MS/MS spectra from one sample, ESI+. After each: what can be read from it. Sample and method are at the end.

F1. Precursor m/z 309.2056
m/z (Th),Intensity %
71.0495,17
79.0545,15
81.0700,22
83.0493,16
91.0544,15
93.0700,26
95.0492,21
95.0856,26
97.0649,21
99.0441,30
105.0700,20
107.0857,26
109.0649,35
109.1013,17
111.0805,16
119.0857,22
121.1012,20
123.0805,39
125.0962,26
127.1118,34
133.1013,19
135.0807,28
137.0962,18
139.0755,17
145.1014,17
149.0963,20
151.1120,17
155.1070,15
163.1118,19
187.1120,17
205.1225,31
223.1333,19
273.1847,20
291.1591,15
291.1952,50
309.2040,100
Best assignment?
No confident match or formula. RT 580 s.

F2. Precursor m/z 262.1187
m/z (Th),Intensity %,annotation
71.0860,3,C5H11+
79.0545,1,
81.0701,4,C6H9+
91.0543,2,C7H7+
93.0700,4,C7H9+
95.0491,2,C6H7O+
95.0856,3,C7H11+
97.0649,1,
99.0804,2,C6H11O+
105.0699,4,C8H9+
107.0855,3,C8H11+
109.0650,2,C7H9O+
109.1014,2,C8H13+
112.0505,2,C4H6N3O+
119.0854,3,C9H11+
121.0645,1,
121.1013,2,C9H13+
133.1013,2,C10H13+
136.0507,40,C6H6N3O+
145.1015,2,C11H13+
148.0506,6,C7H6N3O+
159.1171,2,
162.0298,6,C7H4N3O2+
162.0657,2,
164.0457,4,C7H6N3O2+ (C6H10O lost)
174.0666,5,C9H8N3O+ (C4H8O2 lost)
175.0280,5,
175.1123,4,C12H15O+ (CHN3O2 lost)
176.1156,3,
180.0406,18,C7H6N3O3+ (C6H10 lost)
192.0402,2,C8H6N3O3+ (C5H10 lost)
193.0383,2,
206.0564,3,C9H8N3O3+ (C4H8 lost)
216.1139,7,C12H14N3O+ (CH2O2 lost)
234.1243,6,C12H16N3O2+ (CO lost)
262.1186,100,C13H16N3O3+ (precursor)
Which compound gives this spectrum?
C13H16N3O3+; most likely C13H15N3O3 as [M+H]+. No structure assigned. RT 582 s.

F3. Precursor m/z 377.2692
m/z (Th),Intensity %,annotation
71.0495,12,C4H7O+
81.0701,26,C6H9+
85.0650,14,C5H9O+
93.0700,27,C7H9+
95.0493,12,C6H7O+
95.0857,29,C7H11+
97.0649,13,C6H9O+
99.0442,26,C5H7O2+
99.0806,12,C6H11O+
105.0701,28,C8H9+
107.0856,41,C8H11+
109.0649,24,C7H9O+
109.1013,23,C8H13+
111.0806,16,C7H11O+
119.0857,28,C9H11+
121.1014,22,C9H13+
123.0806,23,C8H11O+
125.0962,100,C8H13O+
127.1119,27,C8H15O+
131.0858,15,C10H11+
133.1014,23,C10H13+
135.0806,17,C9H11O+
137.0963,12,C9H13O+
141.0910,12,C8H13O2+
145.1013,19,C11H13+
147.1170,25,C11H15+
149.0963,25,C10H13O+
151.1119,14,C10H15O+
153.0912,12,C9H13O2+
155.1068,19,C9H15O2+
159.1169,16,C12H15+
161.0962,13,C11H13O+
163.1119,16,C11H15O+
165.1276,15,C11H17O+
189.1273,15,C13H17O+
359.2592,21,C23H35O3+ (H2O lost)
Identity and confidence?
Best ion formula, uncertain: C23H37O4+. RT 593 s.

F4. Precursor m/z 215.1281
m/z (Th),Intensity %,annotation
79.0545,11,C6H7+
81.0701,12,C6H9+
91.0543,4,C7H7+
93.0700,6,C7H9+
95.0491,4,
95.0856,45,C7H11+
97.0650,5,C6H9O+
105.0700,28,C8H9+
107.0855,5,C8H11+
109.0648,4,C7H9O+
119.0854,5,C9H11+ (C2H8O4 lost)
123.0805,100,C8H11O+ (C3H8O3 lost)
129.0700,4,C10H9+ (CH10O4 lost)
131.0855,5,C10H11+ (CH8O4 lost)
133.0647,6,C9H9O+ (C2H10O3 lost)
141.0910,3,
142.0776,4,
143.0857,4,
145.1014,8,
151.0756,72,C9H11O2+ (C2H8O2 lost)
155.0855,4,
157.1014,16,
159.0804,6,
159.1171,8,
169.1015,4,
171.1171,4,
173.0963,6,
173.1329,5,
182.1090,4,
187.0761,3,
187.1120,3,
197.1326,10,
215.1269,4,C11H19O4+ (precursor)
Identity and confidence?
The ion is C11H19O4+. RT 579 s.

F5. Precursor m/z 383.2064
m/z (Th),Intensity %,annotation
70.0655,12,
71.0495,27,C4H7O+
79.0545,25,C6H7+
81.0701,31,C6H9+
83.0494,14,C5H7O+
83.0857,57,C6H11+
91.0543,13,C7H7+
93.0700,28,C7H9+
95.0491,13,C6H7O+
95.0856,48,C7H11+
97.0649,16,C6H9O+
97.1013,34,C7H13+
99.0441,69,C5H7O2+
105.0700,12,C8H9+
107.0856,27,C8H11+
109.0651,16,C7H9O+
109.1014,16,C8H13+
111.0805,31,C7H11O+
119.0856,11,C9H11+
121.0650,11,C8H9O+
123.0806,31,C8H11O+
125.0598,13,C7H9O2+
125.0962,47,C8H13O+
135.0806,16,C9H11O+
137.0963,11,C9H13O+
139.0755,13,C8H11O2+
149.0965,11,C10H13O+
153.0912,14,C9H13O2+
157.0863,12,C8H13O3+
165.0912,11,C10H13O2+
175.0970,34,C8H15O4+
189.1123,33,C9H17O4+
213.1122,22,C11H17O4+
227.1275,21,C12H19O4+
245.1376,17,
383.2058,100,C20H31O7+ (precursor)
What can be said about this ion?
Level 4: C20H31O7+. RT 590 s.

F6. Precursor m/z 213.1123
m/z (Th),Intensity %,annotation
79.0545,8,C6H7+
81.0702,3,C6H9+
83.0857,69,C6H11+
91.0544,5,C7H7+
93.0700,17,C7H9+
95.0492,5,C6H7O+
95.0856,11,C7H11+
97.0649,4,C6H9O+
103.0543,2,
107.0856,3,C8H11+
111.0806,31,C7H11O+
121.0649,9,C8H9O+ (C3H8O3 lost)
125.0964,2,
129.0911,6,C7H13O2+ (C4H4O2 lost)
139.0754,7,C8H11O2+ (C3H6O2 lost)
153.0913,2,
157.0863,18,C8H13O3+ (C3H4O lost)
157.1010,3,
171.1168,2,
175.0967,35,C8H15O4+ (C3H2 lost)
213.1121,100,C11H17O4+ (precursor)
What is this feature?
The ion is C11H17O4+. Possibly an in-source product of F5. RT 589 s.

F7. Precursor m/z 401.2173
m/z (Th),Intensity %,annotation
79.0545,9,C6H7+
81.0701,8,C6H9+
83.0857,100,C6H11+
93.0699,7,C7H9+
97.1013,55,C7H13+
107.0856,14,C8H11+
111.0805,30,C7H11O+
125.0962,49,C8H13O+
129.0910,7,C7H13O2+
135.0806,5,C9H11O+
139.0755,6,C8H11O2+
153.0912,4,
157.0860,14,C8H13O3+
171.1016,6,C9H15O3+
175.0967,41,C8H15O4+
189.1123,36,C9H17O4+
213.1125,14,C11H17O4+
227.1281,19,C12H19O4+
383.2072,7,C20H31O7+ (H2O lost)
401.2175,50,C20H33O8+ (precursor)
Identity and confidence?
Best ion formula, uncertain: C20H33O8+. RT 585 s.

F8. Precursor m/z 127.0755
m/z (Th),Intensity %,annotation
71.0495,8,C4H7O+ (C3H4O lost)
79.0545,5,C6H7+ (CH4O2 lost)
81.0338,6,C5H5O+ (C2H6O lost)
81.0702,19,C6H9+ (CH2O2 lost)
83.0494,100,C5H7O+ (C2H4O lost)
85.0650,6,C5H9O+ (C2H2O lost)
99.0442,9,C5H7O2+ (C2H4 lost)
99.0806,6,C6H11O+ (CO lost)
109.0287,5,
109.0649,7,C7H9O+ (H2O lost)
109.1014,13,
127.0755,9,C7H11O2+ (precursor)
What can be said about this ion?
The ion is C7H11O2+. RT 576 s.

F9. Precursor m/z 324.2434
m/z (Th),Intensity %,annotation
121.0888,1,
122.0967,1,C8H12N+
150.1280,4,C10H16N+
175.1233,14,C11H15N2+
280.1807,11,C18H22N3+ (C3H8 lost)
294.1974,2,C19H24N3+ (C2H6 lost)
324.2437,100,C21H30N3+ (precursor)
Annotation?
The ion is C21H30N3+. RT 578 s.

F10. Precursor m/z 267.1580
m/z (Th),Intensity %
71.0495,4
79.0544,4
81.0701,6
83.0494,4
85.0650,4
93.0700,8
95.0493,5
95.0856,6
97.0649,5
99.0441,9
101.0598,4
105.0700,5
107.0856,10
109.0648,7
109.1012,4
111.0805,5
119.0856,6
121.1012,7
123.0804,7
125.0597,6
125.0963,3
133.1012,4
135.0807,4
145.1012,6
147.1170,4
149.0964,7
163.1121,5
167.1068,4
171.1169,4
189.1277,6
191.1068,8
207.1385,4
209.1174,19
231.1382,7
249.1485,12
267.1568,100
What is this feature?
No confident match or formula. RT 585 s.

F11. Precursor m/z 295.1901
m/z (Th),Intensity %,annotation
79.0545,12,C6H7+
81.0701,20,C6H9+
83.0857,7,C6H11+
91.0543,8,C7H7+
93.0700,19,C7H9+
95.0492,7,C6H7O+
95.0856,27,C7H11+
97.0649,16,C6H9O+
99.0805,10,C6H11O+
105.0700,10,C8H9+
107.0856,15,C8H11+
109.1013,10,C8H13+
111.0805,9,C7H11O+
119.0857,11,C9H11+
121.0649,7,C8H9O+
121.1013,22,C9H13+
123.0805,9,C8H11O+
125.0598,36,C7H9O2+
125.0961,7,C8H13O+
127.1119,21,C8H15O+
133.1012,8,C10H13+
135.1169,12,C10H15+
137.0963,6,C9H13O+
145.1013,7,C11H13+
147.1170,9,C11H15+
149.0963,8,C10H13O+
151.1121,9,C10H15O+
155.1068,8,C9H15O2+
163.1119,20,C11H15O+
165.1275,8,C11H17O+
181.1225,11,C11H17O2+
191.1067,15,C12H15O2+
209.1175,100,C12H17O3+ (C5H10O lost)
277.1800,11,C17H25O3+ (H2O lost)
277.2160,27,
295.1895,10,C17H27O4+ (precursor)
Which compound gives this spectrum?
The ion is C17H27O4+. RT 594 s.

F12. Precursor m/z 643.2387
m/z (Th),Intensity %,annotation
95.0493,5,C6H7O+
103.0543,8,C8H7+
105.0699,4,
107.0493,6,C7H7O+
117.0699,4,C9H9+
131.0493,15,C9H7O+
133.0649,5,C9H9O+
137.0600,7,C8H9O2+
145.0649,7,C10H9O+
148.0523,5,
153.0549,5,C8H9O3+
161.0599,8,C10H9O2+
163.0756,14,C10H11O2+
165.0550,6,C9H9O3+
167.0705,70,C9H11O3+
171.0652,6,C8H11O4+
173.0599,14,C11H9O2+
175.0757,4,
181.0497,100,C9H9O4+
187.0758,5,C12H11O2+
191.0705,83,C11H11O3+
193.0497,5,C10H9O4+
205.0862,6,C12H13O3+
207.0652,6,C11H11O4+
208.0731,5,
219.1012,6,C13H15O3+
225.0758,11,C11H13O5+
233.0809,9,C13H13O4+
235.0964,7,C13H15O4+
263.0917,15,C14H15O5+
267.1013,4,C17H15O3+
357.1341,6,C20H21O6+
385.1288,8,C21H21O7+
387.1437,5,C21H23O7+
417.1552,19,C22H25O8+
447.3466,6,
What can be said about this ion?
C33H39O13+; most likely C33H38O13 as [M+H]+. No structure assigned. Class: Furanoid lignans. RT 580 s.

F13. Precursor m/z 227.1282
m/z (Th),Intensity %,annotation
79.0545,15,C6H7+
81.0702,13,C6H9+
83.0494,4,C5H7O+
83.0857,12,C6H11+
85.0649,5,C5H9O+
91.0543,3,C7H7+
93.0700,10,C7H9+
95.0494,3,C6H7O+
95.0856,3,C7H11+
97.0652,2,C6H9O+
97.1013,44,C7H13+
105.0701,4,C8H9+
107.0857,20,C8H11+
109.0648,3,C7H9O+
109.1013,10,C8H13+
111.0805,3,C7H11O+
117.0700,3,C9H9+
119.0858,4,C9H11+
121.0648,3,C8H9O+
121.1014,4,C9H13+
123.0805,6,C8H11O+
125.0963,50,C8H13O+
135.0806,9,C9H11O+ (C3H8O3 lost)
143.1073,3,C8H15O2+ (C4H4O2 lost)
145.1014,5,C11H13+ (CH6O4 lost)
149.0960,3,C10H13O+ (C2H6O3 lost)
151.1119,3,C10H15O+ (C2H4O3 lost)
153.0912,4,C9H13O2+ (C3H6O2 lost)
163.1121,7,C11H15O+ (CH2O2 + H2O lost)
167.1069,3,C10H15O2+ (C2H4O2 lost)
171.1017,5,C9H15O3+ (C3H4O lost)
183.1020,5,C10H15O3+ (C2H4O lost)
189.1124,25,C9H17O4+ (C3H2 lost)
191.1071,5,C12H15O2+ (2 H2O lost)
209.1173,3,C12H17O3+ (H2O lost)
227.1281,100,C12H19O4+ (precursor)
Identity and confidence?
The ion is C12H19O4+. Co-elutes with F7, which gives this ion as a fragment: possibly formed in the source. RT 585 s.

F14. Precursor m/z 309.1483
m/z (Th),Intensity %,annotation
79.0546,22,C6H7+
91.0544,34,C7H7+
93.0701,27,C7H9+
95.0493,24,C6H7O+
99.0443,33,C5H7O2+
103.0544,20,C8H7+
105.0701,54,C8H9+
107.0493,89,C7H7O+
107.0857,21,C8H11+
109.0650,27,C7H9O+
119.0857,28,C9H11+
121.0650,21,C8H9O+
123.0807,23,C8H11O+
125.0964,20,C8H13O+
130.0416,22,C9H6O+•
131.0496,26,C9H7O+
131.0858,22,C10H11+
133.0650,87,C9H9O+
135.0807,24,C9H11O+
137.0600,100,C8H9O2+
147.0443,48,C9H7O2+
147.0806,37,C10H11O+
161.0601,56,C10H9O2+
162.0679,84,C10H10O2+•
163.0758,26,C10H11O2+
171.0809,21,C12H11O+
185.0964,33,C13H13O+
205.1226,25,C13H17O2+
207.0812,31,C15H11O+
229.0864,24,C14H13O3+ (C6H8 lost)
235.0758,85,C16H11O2+ (C4H10O lost)
255.1018,29,C16H15O3+ (C4H6 lost)
265.1779,30,
267.1019,38,C17H15O3+ (C3H6 lost)
277.1225,34,C19H17O2+ (CH4O lost)
291.1957,31,
Best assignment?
The ion is C20H21O3+. RT 573 s.

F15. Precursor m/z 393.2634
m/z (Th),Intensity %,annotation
71.0495,30,C4H7O+
81.0701,46,C6H9+
83.0493,26,C5H7O+
85.0650,46,C5H9O+
93.0700,67,C7H9+
95.0494,34,C6H7O+
95.0855,49,C7H11+
97.0649,36,C6H9O+
99.0442,75,C5H7O2+
105.0700,46,C8H9+
107.0857,84,C8H11+
109.0649,65,C7H9O+
109.1013,30,C8H13+
119.0858,50,C9H11+
121.0650,26,C8H9O+
121.1013,62,C9H13+
123.0806,68,C8H11O+
125.0962,100,C8H13O+
127.0755,32,C7H11O2+
127.1119,52,C8H15O+
133.1012,41,C10H13+
135.0805,43,C9H11O+
137.0963,33,C9H13O+
139.0754,28,C8H11O2+
145.1014,33,C11H13+
147.1170,32,C11H15+
149.0963,47,C10H13O+
155.1069,28,C9H15O2+
161.0964,30,C11H13O+
163.1120,66,C11H15O+
165.0911,36,C10H13O2+
189.1275,37,C13H17O+
205.1226,29,C13H17O2+
375.2161,47,
375.2565,28,
393.2638,53,C23H37O5+ (precursor)
Identity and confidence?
Best ion formula, uncertain: C23H37O5+. Another ion of the same compound would help confirm this. RT 598 s.

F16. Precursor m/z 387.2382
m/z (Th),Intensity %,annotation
79.0545,31,C6H7+
81.0701,19,C6H9+
83.0494,5,C5H7O+
83.0857,38,C6H11+
93.0700,4,C7H9+
97.1013,100,C7H13+
107.0856,36,C8H11+
125.0963,94,C8H13O+
135.0808,6,C9H11O+
143.1067,12,C8H15O2+
153.0911,9,C9H13O2+
171.1016,12,C9H15O3+
189.1123,63,C9H17O4+
199.1329,7,C11H19O3+
227.1281,11,C12H19O4+
245.1385,8,C12H21O5+
369.2285,6,C20H33O6+ (H2O lost)
387.2384,43,C20H35O7+ (precursor)
Identity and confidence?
The ion is C20H35O7+. RT 589 s.

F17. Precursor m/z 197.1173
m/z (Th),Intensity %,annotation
79.0545,10,C6H7+
81.0701,5,C6H9+
85.0286,5,C4H5O2+
95.0493,3,
95.0856,29,C7H11+
105.0700,24,C8H9+ (C3H8O3 lost)
109.0650,4,
123.0805,100,C8H11O+ (C3H6O2 lost)
133.0650,5,C9H9O+ (C2H8O2 lost)
151.0756,40,C9H11O2+ (C2H6O lost)
Annotation?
The ion is C11H17O3+. RT 578 s.

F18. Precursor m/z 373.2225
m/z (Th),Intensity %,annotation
79.0546,18,C6H7+
81.0701,12,C6H9+
83.0495,3,
83.0858,100,C6H11+
91.0544,5,C7H7+
93.0701,13,C7H9+
95.0495,3,
95.0855,3,
97.1014,48,C7H13+
107.0857,18,C8H11+
111.0807,36,C7H11O+
125.0963,49,C8H13O+
129.0912,16,C7H13O2+
135.0807,4,
139.0755,7,C8H11O2+
143.1071,6,C8H15O2+
157.0864,11,C8H13O3+
171.1018,3,
175.0969,37,C8H15O4+
189.1125,23,C9H17O4+
199.1333,6,C11H19O3+
213.1124,6,C11H17O4+
227.1282,5,C12H19O4+
231.1233,4,
245.1385,24,C12H21O5+
355.2139,5,
373.2234,36,C19H33O7+ (precursor)
Which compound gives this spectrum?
Best ion formula, uncertain: C19H33O7+. RT 575 s.

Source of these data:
Organism: Solanum lycopersicum
MS platform: Q Exactive
Study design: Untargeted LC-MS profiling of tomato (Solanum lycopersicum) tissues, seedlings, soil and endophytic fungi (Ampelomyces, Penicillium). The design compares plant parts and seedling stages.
Material: Locular Tissue
Extract: methanol-water (1:1)
Method: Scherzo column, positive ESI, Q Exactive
Dataset: Tomato Endophyte Positive Mode
Repository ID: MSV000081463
